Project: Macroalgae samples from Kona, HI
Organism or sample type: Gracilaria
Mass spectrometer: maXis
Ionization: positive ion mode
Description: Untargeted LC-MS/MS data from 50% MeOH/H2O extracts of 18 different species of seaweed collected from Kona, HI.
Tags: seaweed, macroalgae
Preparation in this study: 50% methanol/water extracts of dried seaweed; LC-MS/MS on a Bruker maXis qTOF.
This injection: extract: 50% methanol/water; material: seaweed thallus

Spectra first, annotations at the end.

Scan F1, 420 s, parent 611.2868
(611.2867, 100%)[C35H39N4O6+ (precursor)] (579.2585, 1%)[C34H35N4O5+ loss of CH4O] (569.2990, 2%) (568.3001, 13%) (567.2969, 29%)[C34H39N4O4+ loss of CO2] (566.2854, 4%) (565.2822, 8%)[C34H37N4O4+ loss of CH2O2] (552.2698, 2%) (551.2660, 4%)[C33H35N4O4+ loss of C2H4O2] (540.2617, 2%) (539.2620, 10%) (538.2576, 26%)[C34H36NO5+ loss of CH3N3O] (537.2501, 4%)[C32H33N4O4+ loss of C3H6O2] (523.2355, 1%) (495.2708, 2%) (494.2676, 5%) (493.2585, 1%) (479.2440, 2%)[C30H31N4O2+] (466.2334, 3%)[C26H32N3O5+] (465.2291, 6%)[C29H29N4O2+] (451.2128, 2%) (421.2398, 2%)
Scan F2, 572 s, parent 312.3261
(312.3255, 100%)[C20H42NO+ (precursor)] (214.2160, 3%)[C13H28NO+ loss of C7H14] (185.8871, 3%) (184.8902, 3%) (158.1551, 5%) (130.1221, 3%)[C7H16NO+] (121.1008, 3%)[C9H13+] (107.0844, 2%) (102.0905, 13%)[C5H12NO+] (88.0762, 8%)[C4H10NO+]
Scan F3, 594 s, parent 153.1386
(153.1387, 100%)[C9H17N2+ (precursor)] (135.0309, 7%) (125.1077, 14%)[C7H13N2+ loss of C2H4] (111.0911, 5%)[C6H11N2+ loss of C3H6] (98.0837, 5%) (96.0819, 9%)
Scan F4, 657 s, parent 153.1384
(153.1383, 100%)[C9H17N2+ (precursor)] (125.1064, 18%)[C7H13N2+ loss of C2H4] (123.0929, 3%) (111.0922, 8%)[C6H11N2+ loss of C3H6] (98.0837, 3%) (96.0798, 7%)[C6H10N+ loss of C3H7N]

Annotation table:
F1 (611.2868): C35H39N4O6+; most likely C35H38N4O6 as [M+H]+. No structure assigned. Confidence 0.96.
F2 (312.3261): C20H42NO+; most likely C20H41NO as [M+H]+. No structure assigned.
Candidates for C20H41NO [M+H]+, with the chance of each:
- N-undecylnonanamide, CCCCCCCCCCCNC(=O)CCCCCCCC, p=0.16
- Icosanamide, CCCCCCCCCCCCCCCCCCCC(N)=O, p=0.07
- N-ethyloctadecanamide, CCCCCCCCCCCCCCCCCC(=O)NCC, p=0.03
- N-octadecylacetamide, CCCCCCCCCCCCCCCCCCNC(C)=O, p=0.03
- none of these, p=0.71
F3 (153.1386): Composition C9H17N2+; not identified further. Likely class: Azepanes.
F4 (153.1384): Composition C9H17N2+; not identified further. Confidence 1.00.
